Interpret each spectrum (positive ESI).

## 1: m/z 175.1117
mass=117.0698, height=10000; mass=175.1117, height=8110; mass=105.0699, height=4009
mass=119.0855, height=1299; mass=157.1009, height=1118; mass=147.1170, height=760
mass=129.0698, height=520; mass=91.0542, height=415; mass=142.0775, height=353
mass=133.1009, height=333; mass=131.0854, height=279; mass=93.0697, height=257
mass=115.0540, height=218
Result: Ion formula C12H15O+; adduct and structure open. It comes off at 619 s.

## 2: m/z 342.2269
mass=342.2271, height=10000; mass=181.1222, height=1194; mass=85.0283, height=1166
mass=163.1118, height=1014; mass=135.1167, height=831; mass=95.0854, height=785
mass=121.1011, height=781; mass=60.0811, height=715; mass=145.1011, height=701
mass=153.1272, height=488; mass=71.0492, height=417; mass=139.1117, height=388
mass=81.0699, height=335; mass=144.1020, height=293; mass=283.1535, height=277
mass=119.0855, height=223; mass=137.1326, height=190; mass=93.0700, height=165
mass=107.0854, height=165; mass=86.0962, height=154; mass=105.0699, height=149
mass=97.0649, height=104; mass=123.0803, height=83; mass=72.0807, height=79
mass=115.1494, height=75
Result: [M+H]+ of CAR 11:2;O, C18H31NO5 (rule-based lipid annotation). It comes off at 624 s.

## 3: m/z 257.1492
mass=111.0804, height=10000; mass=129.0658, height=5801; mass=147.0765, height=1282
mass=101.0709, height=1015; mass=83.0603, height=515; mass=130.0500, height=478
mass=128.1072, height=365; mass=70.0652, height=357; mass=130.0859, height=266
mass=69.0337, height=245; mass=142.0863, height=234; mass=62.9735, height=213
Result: Likely formula C12H20N2O4 ([M+H]+, ion C12H21N2O4+). It comes off at 631 s.
Possible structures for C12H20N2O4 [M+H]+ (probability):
- 30% N(2)-[(2E)-3-methylhex-2-enoyl]-glutamine, CCCC(C)=CC(=O)NC(CCC(N)=O)C(=O)O
- 70% other

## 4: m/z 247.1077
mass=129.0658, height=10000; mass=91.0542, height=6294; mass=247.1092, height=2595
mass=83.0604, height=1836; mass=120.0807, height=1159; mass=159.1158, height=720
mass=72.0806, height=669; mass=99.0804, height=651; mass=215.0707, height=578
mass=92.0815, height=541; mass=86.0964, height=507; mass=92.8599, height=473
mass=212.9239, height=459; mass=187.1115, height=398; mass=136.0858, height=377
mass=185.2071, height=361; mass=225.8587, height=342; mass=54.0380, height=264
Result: Likely formula C13H14N2O3 ([M+H]+, ion C13H15N2O3+). Class: Carboxylic acids and derivatives. It comes off at 638 s.
Possible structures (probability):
- 24% 4-cyano-2-[(2-phenylacetyl)amino]butanoic acid, N#CCCC(NC(=O)Cc1ccccc1)C(=O)O as [M+H]+
- 7% Antineoplaston A10, O=C1CCC(NC(=O)Cc2ccccc2)C(=O)N1 as [M+H]+
- 6% Phenylacetylglutamine, NC(=O)CCC(NC(=O)Cc1ccccc1)C(=O)O as [M+H-H2O]+
- 63% other

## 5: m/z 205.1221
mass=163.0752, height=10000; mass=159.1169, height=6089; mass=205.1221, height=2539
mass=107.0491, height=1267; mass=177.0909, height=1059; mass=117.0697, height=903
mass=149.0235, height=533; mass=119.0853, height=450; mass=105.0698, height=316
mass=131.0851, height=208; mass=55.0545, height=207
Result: Ion formula C13H17O2+; adduct and structure open. Possibly formed in the source. It comes off at 638 s.

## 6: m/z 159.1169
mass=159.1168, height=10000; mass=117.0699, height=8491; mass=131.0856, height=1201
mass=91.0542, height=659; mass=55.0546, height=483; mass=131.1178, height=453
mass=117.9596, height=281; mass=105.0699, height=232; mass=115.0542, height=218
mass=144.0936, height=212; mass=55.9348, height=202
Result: Ion formula C12H15+; adduct and structure open. Possibly formed in the source. It comes off at 639 s.

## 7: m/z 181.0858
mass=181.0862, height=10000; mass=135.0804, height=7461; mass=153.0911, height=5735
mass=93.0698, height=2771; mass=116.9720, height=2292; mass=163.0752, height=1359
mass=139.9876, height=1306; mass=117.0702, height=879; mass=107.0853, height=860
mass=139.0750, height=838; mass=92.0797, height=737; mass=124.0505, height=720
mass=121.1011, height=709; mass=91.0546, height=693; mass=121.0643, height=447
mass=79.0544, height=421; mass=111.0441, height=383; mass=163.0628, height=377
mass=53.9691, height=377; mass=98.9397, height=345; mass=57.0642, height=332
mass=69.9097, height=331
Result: Ion formula C10H13O3+; adduct and structure open. It comes off at 640 s.

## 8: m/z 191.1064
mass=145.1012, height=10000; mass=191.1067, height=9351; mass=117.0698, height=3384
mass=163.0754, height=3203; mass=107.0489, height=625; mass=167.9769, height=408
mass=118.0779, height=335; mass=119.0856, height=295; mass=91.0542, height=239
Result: Ion formula C12H15O2+; adduct and structure open. It comes off at 646 s.

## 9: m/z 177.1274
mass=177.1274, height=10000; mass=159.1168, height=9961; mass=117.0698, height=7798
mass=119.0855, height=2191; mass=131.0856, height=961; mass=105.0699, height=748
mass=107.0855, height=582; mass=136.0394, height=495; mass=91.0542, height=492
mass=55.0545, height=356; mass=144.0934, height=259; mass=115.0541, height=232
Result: Ion formula C12H17O+; adduct and structure open. It comes off at 647 s.

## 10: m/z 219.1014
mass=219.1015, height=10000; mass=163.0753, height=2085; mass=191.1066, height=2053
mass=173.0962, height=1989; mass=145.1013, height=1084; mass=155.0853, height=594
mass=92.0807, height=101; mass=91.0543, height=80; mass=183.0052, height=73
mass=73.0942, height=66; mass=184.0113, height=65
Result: Ion formula C13H15O3+; adduct and structure open. Class: Phenylpropanoic acids. It comes off at 650 s.
Possible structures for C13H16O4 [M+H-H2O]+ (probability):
- 30% Ibuprofen carboxy acid, CC(Cc1ccc(C(C)C(=O)O)cc1)C(=O)O
- 70% other

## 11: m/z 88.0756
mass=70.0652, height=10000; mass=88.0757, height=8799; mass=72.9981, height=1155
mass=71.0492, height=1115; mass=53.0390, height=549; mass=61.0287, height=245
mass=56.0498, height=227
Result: Likely formula C4H9NO ([M+H]+, ion C4H10NO+). It comes off at 652 s.
Possible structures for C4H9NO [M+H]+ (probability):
- 10% 3-iminobutan-2-ol, CC(=N)C(C)O
- 8% 4-iminobutan-2-ol, CC(O)CC=N
- 5% 4-iminobutan-1-ol, N=CCCCO
- 77% other

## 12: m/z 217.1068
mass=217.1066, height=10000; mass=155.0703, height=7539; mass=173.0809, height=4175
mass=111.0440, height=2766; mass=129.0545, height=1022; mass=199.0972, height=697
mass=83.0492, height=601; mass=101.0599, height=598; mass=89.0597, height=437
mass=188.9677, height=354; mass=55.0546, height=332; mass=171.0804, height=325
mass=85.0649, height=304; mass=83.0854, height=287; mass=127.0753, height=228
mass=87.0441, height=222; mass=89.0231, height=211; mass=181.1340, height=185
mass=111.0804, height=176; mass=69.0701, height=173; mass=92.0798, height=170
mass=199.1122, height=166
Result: Ion formula C10H17O5+; adduct and structure open. It comes off at 653 s.

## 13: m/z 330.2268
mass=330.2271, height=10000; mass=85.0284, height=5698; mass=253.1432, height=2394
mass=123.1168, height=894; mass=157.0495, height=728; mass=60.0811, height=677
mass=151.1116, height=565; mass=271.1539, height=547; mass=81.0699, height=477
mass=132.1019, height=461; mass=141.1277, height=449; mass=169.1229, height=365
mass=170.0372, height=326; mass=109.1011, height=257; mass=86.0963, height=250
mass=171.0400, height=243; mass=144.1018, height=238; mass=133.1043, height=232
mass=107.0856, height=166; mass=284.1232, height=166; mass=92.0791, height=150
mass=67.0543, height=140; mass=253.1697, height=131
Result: [M+H]+ of CAR 10:1;O, C17H31NO5 (rule-based lipid annotation). The places of the oxygens and of any double bond are not determined. It comes off at 655 s.

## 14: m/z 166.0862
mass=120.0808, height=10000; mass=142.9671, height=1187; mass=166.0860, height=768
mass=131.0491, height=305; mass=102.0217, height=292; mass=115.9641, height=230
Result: Ion formula C9H12NO2+; adduct and structure open. Class: Carboxylic acids and derivatives. It comes off at 656 s.

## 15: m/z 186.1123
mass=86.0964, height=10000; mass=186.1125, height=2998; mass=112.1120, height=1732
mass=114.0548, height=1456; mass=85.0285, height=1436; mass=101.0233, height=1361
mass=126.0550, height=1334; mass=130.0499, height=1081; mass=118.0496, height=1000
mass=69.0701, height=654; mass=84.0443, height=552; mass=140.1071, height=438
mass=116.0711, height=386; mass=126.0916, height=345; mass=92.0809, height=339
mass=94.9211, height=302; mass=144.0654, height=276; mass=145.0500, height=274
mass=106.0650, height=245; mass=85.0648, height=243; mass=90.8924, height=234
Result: Ion formula C9H16NO3+; adduct and structure open. It comes off at 661 s.

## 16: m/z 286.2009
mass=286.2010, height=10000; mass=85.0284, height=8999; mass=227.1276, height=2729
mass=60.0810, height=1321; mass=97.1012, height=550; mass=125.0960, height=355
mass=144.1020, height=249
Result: Ion formula C15H28NO4+; adduct and structure open. It comes off at 662 s.

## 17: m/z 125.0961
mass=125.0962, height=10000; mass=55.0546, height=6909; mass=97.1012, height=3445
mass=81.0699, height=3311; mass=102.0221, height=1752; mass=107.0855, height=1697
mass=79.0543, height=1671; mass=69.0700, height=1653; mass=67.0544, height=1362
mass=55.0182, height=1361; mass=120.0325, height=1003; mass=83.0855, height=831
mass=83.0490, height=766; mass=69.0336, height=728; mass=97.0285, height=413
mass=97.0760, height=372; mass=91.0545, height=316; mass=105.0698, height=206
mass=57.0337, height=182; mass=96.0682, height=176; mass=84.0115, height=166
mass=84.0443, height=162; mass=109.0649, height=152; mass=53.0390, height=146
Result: Ion formula C8H13O+; adduct and structure open. Possibly formed in the source. It comes off at 662 s.

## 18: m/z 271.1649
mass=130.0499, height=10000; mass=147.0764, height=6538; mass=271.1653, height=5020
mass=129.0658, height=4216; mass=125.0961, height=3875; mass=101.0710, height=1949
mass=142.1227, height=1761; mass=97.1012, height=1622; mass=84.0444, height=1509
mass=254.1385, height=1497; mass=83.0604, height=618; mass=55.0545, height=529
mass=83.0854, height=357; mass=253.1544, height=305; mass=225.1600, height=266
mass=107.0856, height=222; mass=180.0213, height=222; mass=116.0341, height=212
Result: FA 8:1 amide of glutamine, C13H22N2O4, [M+H]+ (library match). Class: N-acyl amide. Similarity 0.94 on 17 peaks. It comes off at 663 s.

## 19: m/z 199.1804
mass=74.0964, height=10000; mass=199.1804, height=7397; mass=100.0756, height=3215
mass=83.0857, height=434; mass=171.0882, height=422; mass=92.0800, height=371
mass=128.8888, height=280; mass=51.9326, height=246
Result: Likely formula C11H22N2O ([M+H]+, ion C11H23N2O+). It comes off at 667 s.
Possible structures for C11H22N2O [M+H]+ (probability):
- 20% 3-cyclohexyl-1,1-diethylurea, CCN(CC)C(=O)NC1CCCCC1
- 80% other

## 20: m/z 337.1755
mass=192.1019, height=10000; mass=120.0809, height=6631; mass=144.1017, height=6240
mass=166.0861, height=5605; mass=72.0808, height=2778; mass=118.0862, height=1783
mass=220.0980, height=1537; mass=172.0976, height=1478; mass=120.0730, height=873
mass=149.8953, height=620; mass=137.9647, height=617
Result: Likely formula C17H24N2O5 ([M+H]+, ion C17H25N2O5+). Class: Carboxylic acids and derivatives. It comes off at 672 s.
Possible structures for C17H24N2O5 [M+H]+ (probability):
- 22% CC(O)C(=O)NC(C(=O)NC(Cc1ccccc1)C(=O)O)C(C)C (in silico)
- 78% other

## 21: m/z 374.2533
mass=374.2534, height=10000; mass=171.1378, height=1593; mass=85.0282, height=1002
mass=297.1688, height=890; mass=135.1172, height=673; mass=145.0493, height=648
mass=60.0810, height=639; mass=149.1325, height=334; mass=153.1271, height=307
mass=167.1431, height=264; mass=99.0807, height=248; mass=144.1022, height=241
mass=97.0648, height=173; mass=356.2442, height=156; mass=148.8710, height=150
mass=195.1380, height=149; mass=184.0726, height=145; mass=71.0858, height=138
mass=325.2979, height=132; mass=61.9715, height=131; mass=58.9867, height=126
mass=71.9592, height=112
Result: acylcarnitine; CAR 12:1;O2; C19H35NO6; [M+H]+. It comes off at 672 s.

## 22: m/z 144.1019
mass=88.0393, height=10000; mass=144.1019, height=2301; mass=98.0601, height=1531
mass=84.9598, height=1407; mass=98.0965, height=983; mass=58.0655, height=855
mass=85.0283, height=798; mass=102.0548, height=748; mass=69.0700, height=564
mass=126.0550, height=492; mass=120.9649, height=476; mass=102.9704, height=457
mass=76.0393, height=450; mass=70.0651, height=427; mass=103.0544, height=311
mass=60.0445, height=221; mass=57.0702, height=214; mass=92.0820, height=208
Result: Ion formula C7H14NO2+; adduct and structure open. It comes off at 680 s.

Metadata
Species: Homo sapiens
Method: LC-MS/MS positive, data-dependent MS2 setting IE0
Material: vaginal fluid
Data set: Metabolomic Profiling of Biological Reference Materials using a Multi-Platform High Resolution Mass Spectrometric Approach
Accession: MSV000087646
